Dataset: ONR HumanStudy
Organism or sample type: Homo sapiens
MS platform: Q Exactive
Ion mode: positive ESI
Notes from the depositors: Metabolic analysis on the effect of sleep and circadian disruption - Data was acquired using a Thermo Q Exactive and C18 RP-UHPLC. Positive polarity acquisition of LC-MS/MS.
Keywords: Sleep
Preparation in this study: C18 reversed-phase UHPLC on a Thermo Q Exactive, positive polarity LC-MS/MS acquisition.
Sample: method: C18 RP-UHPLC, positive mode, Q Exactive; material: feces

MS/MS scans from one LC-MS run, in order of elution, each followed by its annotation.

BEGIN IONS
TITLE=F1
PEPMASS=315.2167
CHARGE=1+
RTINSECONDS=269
315.2161 55 precursor
297.2051 47 C17H29O4+
251.2003 45 C16H27O2+
233.1895 36 C16H25O+
205.1980 25
203.1307 31
175.0965 30 C8H15O4+
173.1193 26
143.0703 72 C7H11O3+
139.1117 48 C9H15O+
135.1185 27
125.0961 74
125.0598 38 C7H9O2+
123.1169 26 C9H15+
121.1011 100
113.0961 25 C7H13O+
111.0805 38 C7H11O+
109.1012 67 C8H13+
107.0855 43 C8H11+
99.0803 28 C6H11O+
97.1011 51 C7H13+
95.0854 79 C7H11+
93.0697 46 C7H9+
83.0864 37 C6H11+
81.0699 69 C6H9+
69.0701 53 C5H9+
67.0545 45 C5H7+
60.0448 25
END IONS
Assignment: Ion formula C17H31O5+; adduct and structure open. (p = 1.00)

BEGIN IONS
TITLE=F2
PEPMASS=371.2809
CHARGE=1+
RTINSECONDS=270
305.1737 31
203.1306 37
183.1018 30 C10H15O3+
155.1066 36 C9H15O2+
153.0912 33 C9H13O2+
149.0958 40
147.1168 35 C11H15+
137.0962 29 C9H13O+
135.1167 31 C10H15+
135.0803 41 C9H11O+
133.1014 36 C10H13+
125.0961 92
123.0806 37
121.1012 47
119.0857 39 C9H11+
111.0803 36 C7H11O+
109.1012 80 C8H13+
107.0856 73 C8H11+
105.0699 29 C8H9+
99.0803 52 C6H11O+
97.1011 53 C7H13+
95.0855 100 C7H11+
93.0698 75 C7H9+
83.0855 41 C6H11+
81.0699 83 C6H9+
71.0857 41 C5H11+
69.0701 33 C5H9+
67.0545 52 C5H7+
END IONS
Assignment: Ion formula C21H39O5+; adduct and structure open. (p = 0.99)

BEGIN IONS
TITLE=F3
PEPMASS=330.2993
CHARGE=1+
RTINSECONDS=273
295.2808 7
294.2780 28 C19H36NO+
292.2624 3
264.2677 5 C18H34N+
251.2044 3
215.1276 6
179.1092 3
169.1245 3
151.1116 10 C10H15O+
149.0616 3
137.0598 3
133.1011 13 C10H13+
125.0960 3
123.1167 3
121.1012 2
109.1011 8 C8H13+
107.0855 4 C8H11+
99.0803 3
95.0854 6 C7H11+
93.0697 4
83.0855 3
81.0699 7 C6H9+
71.0857 4
69.0707 3
67.0544 14 C5H7+
61.0481 3
60.0447 100 C2H6NO+
57.0703 3
END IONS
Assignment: C19H40NO3+; most likely C19H39NO3 as [M+H]+. No structure assigned. (p = 0.92).
Candidates for C19H39NO3 [M+H]+, with the chance of each: Penaresidin A, CCC(C)C(O)CCCCCCCCCCC1NC(CO)C1O 0.06 | CCC(C)CC(O)CCCCCCCCCC1NC(CO)C1O 0.04 | none of these 0.90

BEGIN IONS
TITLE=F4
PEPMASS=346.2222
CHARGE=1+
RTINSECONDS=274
316.1825 9
315.1793 46 C16H27O6+
297.1686 6 C16H25O5+
265.2157 5
215.1273 12 C11H19O4+
174.0843 9
173.0807 89 C8H13O4+
157.1221 6 C9H17O2+
155.0700 43 C8H11O3+
151.1116 13 C10H15O+
143.1068 5 C8H15O2+
138.0630 11
137.0597 100 C8H9O2+
133.1011 16 C10H13+
127.0753 36 C7H11O2+
125.0961 25
121.1011 6
111.0440 9 C6H7O2+
109.1012 10 C8H13+
109.0647 19 C7H9O+
107.0855 7 C8H11+
97.1011 16 C7H13+
95.0854 9 C7H11+
93.0698 8 C7H9+
83.0854 7 C6H11+
81.0699 19 C6H9+
67.0544 7 C5H7+
55.0546 5 C4H7+
END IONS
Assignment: C17H32NO6+; most likely C17H28O6 as [M+NH4]+. No structure assigned. (p = 0.94)

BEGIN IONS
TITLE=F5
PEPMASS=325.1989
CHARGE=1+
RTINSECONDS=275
325.1982 100 precursor
289.1837 19
275.1999 25
193.1223 40
179.1066 49 C11H15O2+
151.1117 19 C10H15O+
151.0753 27 C9H11O2+
149.0961 26
147.1168 20 C11H15+
137.0960 26 C9H13O+
133.1012 29 C10H13+
125.0961 38
123.0804 21
121.1012 31
119.0855 26 C9H11+
111.0803 27 C7H11O+
109.1012 34 C8H13+
107.0854 37 C8H11+
99.0803 29
97.1011 27 C7H13+
97.0647 20 C6H9O+
95.0854 49 C7H11+
93.0698 26 C7H9+
83.0855 24 C6H11+
81.0699 38 C6H9+
71.0857 25
69.0701 18 C5H9+
67.0544 25 C5H7+
END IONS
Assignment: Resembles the [M+H-H2O]+ spectrum of FA 18:3;O2 (m/z 293.2111); the precursor differs by +O2. 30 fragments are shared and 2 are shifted. Ion formula C18H29O5+. The link is tentative.

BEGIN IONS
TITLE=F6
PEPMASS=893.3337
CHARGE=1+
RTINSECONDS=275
447.3460 3
247.0598 4
203.1064 6 C13H15O2+
201.0545 5 C12H9O3+
189.0908 3
178.0578 10
177.0545 100 C10H9O3+
177.0332 4
175.0755 5 C11H11O2+
163.0747 3
161.0618 2
151.0751 6 C9H11O2+
149.0613 2
146.0318 4
145.0284 38 C9H5O2+
137.0598 26 C8H9O2+
117.0336 3
END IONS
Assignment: Ion formula C50H53O15+; adduct and structure open. (p = 0.94)

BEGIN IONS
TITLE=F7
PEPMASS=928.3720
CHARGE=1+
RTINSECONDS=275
355.1226 2
351.1655 2
203.1064 3
201.0547 5 C12H9O3+
178.0580 10
177.0545 100 C10H9O3+
163.0774 2
161.0618 2
151.0752 4
146.0319 3
145.0284 29 C9H5O2+
137.0598 13 C8H9O2+
117.0346 2
END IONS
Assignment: C50H58NO16+; most likely C50H54O16 as [M+NH4]+. No structure assigned. (p = 0.97)

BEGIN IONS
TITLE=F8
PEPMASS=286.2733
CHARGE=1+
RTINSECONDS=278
269.2661 22
268.2628 100 C17H34NO+
251.2559 2
250.2524 10 C17H32N+
239.2559 3
238.2526 16 C16H32N+
135.1169 3
123.1168 3
121.1011 5
109.1011 6 C8H13+
107.0855 4 C8H11+
97.1011 8 C7H13+
97.0649 2
95.0854 10 C7H11+
93.0699 6 C7H9+
85.1018 2
83.0856 10 C6H11+
83.0499 2
82.0652 3
81.0700 10 C6H9+
79.0543 4 C6H7+
71.0857 4 C5H11+
69.0701 10 C5H9+
67.0545 9 C5H7+
57.0703 7 C4H9+
56.0499 10 C3H6N+
55.0546 6 C4H7+
END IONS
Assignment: C17H36NO2+; most likely C17H35NO2 as [M+H]+. No structure assigned. (p = 0.95)

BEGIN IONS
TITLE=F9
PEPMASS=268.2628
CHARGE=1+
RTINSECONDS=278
268.2628 100 precursor
250.2525 10 C17H32N+
238.2518 13 C16H32N+
237.1481 10
159.1185 7
149.1326 11
135.1171 9 C10H15+
133.1026 7
125.0974 6
121.1013 17
119.0869 7
109.1012 12 C8H13+
107.0854 16 C8H11+
99.0812 7 C6H11O+
97.1010 13 C7H13+
97.0646 9 C6H9O+
95.0854 24 C7H11+
93.0698 19 C7H9+
83.0855 19 C6H11+
81.0699 28 C6H9+
79.0542 9 C6H7+
73.0286 12
71.0857 12 C5H11+
69.0701 21 C5H9+
67.0545 18 C5H7+
57.0703 15 C4H9+
56.0498 13 C3H6N+
55.0547 10 C4H7+
END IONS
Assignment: Ion formula C17H34NO+; adduct and structure open. (p = 0.99)

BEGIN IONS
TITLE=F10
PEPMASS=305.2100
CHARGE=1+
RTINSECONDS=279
289.1833 12
288.2061 25
287.2028 100 C19H27O2+
275.1994 10 C18H27O2+
273.1852 9 C18H25O2+
163.1114 9 C11H15O+
151.1116 10 C10H15O+
145.1030 10
135.1168 9 C10H15+
133.1013 11 C10H13+
125.0960 9
123.0803 10
121.1010 15
119.0858 12 C9H11+
109.1011 16 C8H13+
107.0855 14 C8H11+
105.0697 8 C8H9+
99.0806 10 C6H11O+
97.1011 20 C7H13+
95.0854 26 C7H11+
93.0698 14 C7H9+
83.0855 29 C6H11+
81.0699 23 C6H9+
71.0857 10 C5H11+
69.0701 29 C5H9+
67.0545 13 C5H7+
57.0702 10 C4H9+
55.0546 13 C4H7+
END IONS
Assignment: Tentative composition C19H29O3+. Another ion of the same compound would help confirm this. (p = 0.69)

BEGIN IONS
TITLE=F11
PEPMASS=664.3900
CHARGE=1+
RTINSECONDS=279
441.2554 22
415.2397 17
253.1473 22
245.1371 32 C12H21O5+
227.1276 100 C12H19O4+
189.1122 71 C9H17O4+
153.0929 18
151.1118 36 C10H15O+
149.0979 18
147.1186 17
135.0820 20
133.1012 45 C10H13+
125.0962 91
123.0820 20
119.0866 19 C9H11+
109.1012 29 C8H13+
109.0661 19 C7H9O+
107.0855 40 C8H11+
105.0708 18 C8H9+
99.0450 23 C5H7O2+
97.1011 44 C7H13+
95.0862 20 C7H11+
95.0501 17 C6H7O+
93.0698 28 C7H9+
81.0706 19 C6H9+
79.0549 17 C6H7+
67.0550 19 C5H7+
55.0550 18 C4H7+
END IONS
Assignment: Ion formula C32H58NO13+; adduct and structure open. (p = 0.99)

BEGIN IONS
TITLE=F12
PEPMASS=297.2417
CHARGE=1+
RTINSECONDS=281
280.2384 20
279.2308 57 C18H31O2+
261.2244 18
163.1119 16 C11H15O+
161.1320 16 C12H17+
149.1323 19 C11H17+
147.1169 36 C11H15+
135.1166 25 C10H15+
133.1013 23 C10H13+
133.0648 100 C9H9O+
125.0961 19
123.1169 21 C9H15+
123.0805 15
121.1011 36
119.0856 18 C9H11+
109.1012 54 C8H13+
107.0854 33 C8H11+
99.0803 54 C6H11O+
97.1012 25 C7H13+
97.0648 15 C6H9O+
95.0854 77 C7H11+
93.0698 28 C7H9+
83.0856 34 C6H11+
81.0699 79 C6H9+
71.0857 55 C5H11+
69.0701 33 C5H9+
67.0545 46 C5H7+
57.0703 19 C4H9+
END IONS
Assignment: Ion formula C18H33O3+; adduct and structure open. (p = 1.00)

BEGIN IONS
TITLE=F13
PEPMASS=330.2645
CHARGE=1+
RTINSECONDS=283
295.2310 27
277.2152 42 C18H29O2+
269.2665 25
268.2627 64 C17H34NO+
203.1278 44 C10H19O4+
189.1122 57 C9H17O4+
173.1174 58 C9H17O3+
155.1066 45 C9H15O2+
137.0962 27 C9H13O+
135.1184 24
133.1029 25
125.0961 74
123.1168 32 C9H15+
121.1011 32
119.0856 32 C9H11+
111.0804 58 C7H11O+
109.1012 89 C8H13+
107.0854 48 C8H11+
105.0699 24 C8H9+
97.1012 58 C7H13+
95.0855 69 C7H11+
93.0698 56 C7H9+
83.0855 91 C6H11+
81.0699 100 C6H9+
79.0543 30 C6H7+
69.0701 56 C5H9+
67.0545 90 C5H7+
55.0546 37 C4H7+
END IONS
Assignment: Ion formula C18H36NO4+; adduct and structure open. (p = 1.00)

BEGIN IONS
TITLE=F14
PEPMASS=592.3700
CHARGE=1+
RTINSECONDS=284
557.3312 12 C29H49O10+
539.3199 14 C29H47O9+
447.3473 10 C28H47O4+
416.2348 9
415.2324 24 C21H35O8+
397.2230 10
388.2419 16
387.2375 59 C20H35O7+
370.2303 10
369.2265 37 C20H33O6+
245.1378 37 C12H21O5+
228.1308 15
227.1275 100 C12H19O4+
190.1154 11
189.1121 91 C9H17O4+
171.1017 20 C9H15O3+
153.0911 17 C9H13O2+
143.1067 13 C8H15O2+
135.0804 12 C9H11O+
125.0961 96
109.1011 10 C8H13+
107.0855 23 C8H11+
97.1011 62 C7H13+
83.0856 19 C6H11+
81.0700 13 C6H9+
79.0544 9 C6H7+
67.0545 13 C5H7+
55.0546 16 C4H7+
END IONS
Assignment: C29H54NO11+; most likely C29H50O11 as [M+NH4]+. No structure assigned. (p = 0.99)

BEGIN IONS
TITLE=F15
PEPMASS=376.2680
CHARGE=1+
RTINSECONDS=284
343.2112 31
291.1945 68 C18H27O3+
203.1275 59 C10H19O4+
193.1225 71 C12H17O2+
183.1016 95 C10H15O3+
173.1174 74 C9H17O3+
165.0910 42 C10H13O2+
157.0859 69 C8H13O3+
155.1064 53 C9H15O2+
153.0910 29 C9H13O2+
149.0960 29
139.1118 30 C9H15O+
135.0805 29 C9H11O+
125.0961 100
125.0598 34 C7H9O2+
123.0803 30
121.1011 41
109.1011 67 C8H13+
107.0854 57 C8H11+
99.0804 58 C6H11O+
97.1011 53 C7H13+
97.0648 57 C6H9O+
95.0854 67 C7H11+
93.0698 49 C7H9+
83.0855 39 C6H11+
81.0699 58 C6H9+
71.0857 55 C5H11+
67.0545 46 C5H7+
END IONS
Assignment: Ion formula C19H38NO6+; adduct and structure open. (p = 0.93)

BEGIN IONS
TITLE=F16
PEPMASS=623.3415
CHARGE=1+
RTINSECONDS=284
623.3508 3
450.2557 4
449.2537 12 C25H37O7+
411.2898 4
274.2240 6
273.2202 27 C19H29O+
256.2134 22
255.2101 100 C19H27+
227.1308 3
173.1324 10 C13H17+
161.1323 9 C12H17+
159.1165 12 C12H15+
147.1169 15 C11H15+
145.1012 9 C11H13+
141.0183 4
135.1185 4
133.1013 5 C10H13+
125.0963 5
123.0808 3
121.1027 4
119.0869 4
109.1012 5 C8H13+
109.0648 3
107.0855 8 C8H11+
99.0439 8 C5H7O2+
95.0855 6 C7H11+
93.0697 4 C7H9+
81.0699 6 C6H9+
END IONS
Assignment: C33H51O11+; most likely C33H50O11 as [M+H]+. No structure assigned. (p = 0.94).
Candidates for C33H50O11 [M+H]+, with the chance of each: CC1C2C(CC3C4CCC5CC(OC6OC(C(=O)O)C(O)C(O)C6O)CCC5(C)C4CCC32C)OC12CCC(C(=O)O)CO2 (in silico) 0.14 | none of these 0.86

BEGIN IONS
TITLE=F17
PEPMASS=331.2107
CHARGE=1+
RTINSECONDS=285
279.2307 6
265.1789 9 C16H25O3+
203.1277 39 C10H19O4+
190.1155 11
189.1121 100 C9H17O4+
175.0965 20 C8H15O4+
171.1015 7 C9H15O3+
157.1219 8 C9H17O2+
157.0858 32 C8H13O3+
153.0909 8 C9H13O2+
143.1066 26 C8H15O2+
139.0754 34 C8H11O2+
135.1169 7 C10H15+
135.0805 8 C9H11O+
129.0910 13 C7H13O2+
125.0961 51
111.0804 60 C7H11O+
109.1011 9 C8H13+
107.0854 16 C8H11+
97.1011 33 C7H13+
95.0854 14 C7H11+
93.0698 10 C7H9+
83.0855 76 C6H11+
81.0699 11 C6H9+
69.0700 13 C5H9+
67.0544 10 C5H7+
57.0703 7 C4H9+
55.0546 17 C4H7+
END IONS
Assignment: C17H31O6+; most likely C17H30O6 as [M+H]+. No structure assigned. (p = 0.92)

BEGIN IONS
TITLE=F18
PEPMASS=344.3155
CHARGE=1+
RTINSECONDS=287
309.2967 7
309.2463 5
308.2937 28 C20H38NO+
278.2832 5 C19H36N+
277.2197 10
277.1839 4
173.1194 4
151.1117 5 C10H15O+
149.0960 4
147.1168 5 C11H15+
139.1119 5 C9H15O+
125.0961 7
121.1011 9
113.0960 10 C7H13O+
109.1011 7 C8H13+
107.0855 6 C8H11+
99.0804 6 C6H11O+
97.1011 6 C7H13+
95.0854 14 C7H11+
93.0698 7 C7H9+
85.1011 9 C6H13+
83.0855 6 C6H11+
81.0699 11 C6H9+
71.0857 7 C5H11+
69.0701 5 C5H9+
67.0545 15 C5H7+
60.0448 100 C2H6NO+
57.0703 5 C4H9+
END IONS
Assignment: C20H42NO3+; most likely C20H41NO3 as [M+H]+. No structure assigned. (p = 0.96)

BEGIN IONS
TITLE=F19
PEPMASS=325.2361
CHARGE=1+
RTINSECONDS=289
325.2402 44 precursor
295.2304 54
277.2195 43
275.1992 44
151.0752 35
137.0961 32 C9H13O+
137.0598 61 C8H9O2+
135.1168 40 C10H15+
133.1012 50 C10H13+
125.0961 65
123.0802 36
121.1011 50
119.0855 36 C9H11+
111.0804 40 C7H11O+
109.1011 70 C8H13+
107.0854 63 C8H11+
99.0803 83 C6H11O+
97.1011 43 C7H13+
95.0854 100 C7H11+
93.0697 61 C7H9+
85.0647 37 C5H9O+
83.0855 55 C6H11+
81.0699 87 C6H9+
79.0543 33 C6H7+
71.0857 71 C5H11+
69.0700 35 C5H9+
67.0545 57 C5H7+
57.0703 39 C4H9+
END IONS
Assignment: Level 3: related to FA 18:3;O, with +CH2O (+30.0106 Da). (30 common, 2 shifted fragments) Formula C19H32O4, [M+H]+. The scaffold is a hypothesis.

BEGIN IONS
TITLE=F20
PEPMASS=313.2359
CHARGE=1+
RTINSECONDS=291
295.2251 28 C18H31O3+
281.1737 47
277.2194 26
263.1636 29
155.1066 41 C9H15O2+
147.1167 25 C11H15+
135.1168 35 C10H15+
133.1012 38 C10H13+
125.0961 53
123.1169 36 C9H15+
123.0439 32
121.1012 62
119.0854 31 C9H11+
113.0960 46 C7H13O+
109.1011 55 C8H13+
107.0855 45 C8H11+
99.0805 32 C6H11O+
97.1012 51 C7H13+
95.0854 100 C7H11+
93.0699 44 C7H9+
85.1012 43 C6H13+
83.0855 44 C6H11+
81.0699 75 C6H9+
71.0858 31 C5H11+
69.0701 47 C5H9+
67.0545 48 C5H7+
57.0702 34 C4H9+
55.0546 26 C4H7+
END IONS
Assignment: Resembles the [M+H]+ spectrum of FA 18:2;O (m/z 297.2424); the precursor differs by +O. 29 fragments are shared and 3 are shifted. Formula C18H32O4, [M+H]+. The scaffold is a hypothesis.

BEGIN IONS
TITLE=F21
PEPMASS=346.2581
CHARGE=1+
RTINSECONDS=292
312.2240 12
311.2210 48 C18H31O4+
280.1982 24
279.1947 100 C17H27O3+
265.2149 14 C17H29O2+
261.1841 32 C17H25O2+
233.1893 10 C16H25O+
215.1794 14 C16H23+
203.1277 27 C10H19O4+
154.0942 9
153.0909 73 C9H13O2+
137.0961 9 C9H13O+
135.1168 16 C10H15+
135.0803 10 C9H11O+
133.1012 13 C10H13+
125.0961 27
123.1168 12 C9H15+
121.1011 20
119.0855 10 C9H11+
109.1011 29 C8H13+
107.0854 16 C8H11+
97.1011 19 C7H13+
95.0854 31 C7H11+
93.0698 16 C7H9+
83.0855 16 C6H11+
81.0699 28 C6H9+
69.0701 11 C5H9+
67.0545 17 C5H7+
END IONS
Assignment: C18H36NO5+; most likely C18H32O5 as [M+NH4]+. No structure assigned. (p = 0.94)

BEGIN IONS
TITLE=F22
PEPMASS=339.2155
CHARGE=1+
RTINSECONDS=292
339.2137 100 precursor
293.2099 17
291.1945 22
289.1792 32
259.1686 28
205.1226 13 C13H17O2+
191.1068 30 C12H15O2+
153.0911 14 C9H13O2+
137.0962 15 C9H13O+
125.0963 22
123.0803 16
121.1011 18
119.0855 16 C9H11+
111.0804 16
109.1012 21 C8H13+
107.0855 22 C8H11+
99.0803 30 C6H11O+
97.1011 14 C7H13+
95.0854 36 C7H11+
95.0490 13 C6H7O+
93.0698 21 C7H9+
85.0647 15
83.0856 18 C6H11+
81.0699 27 C6H9+
71.0857 26 C5H11+
69.0702 13 C5H9+
67.0545 16 C5H7+
57.0703 13 C4H9+
END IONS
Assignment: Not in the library, but it fragments like FA 18:3;O offset by +43.9898 = +CO2. 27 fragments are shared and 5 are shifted. So [M+H]+ of C19H30O5. Treat the relationship as a lead only.
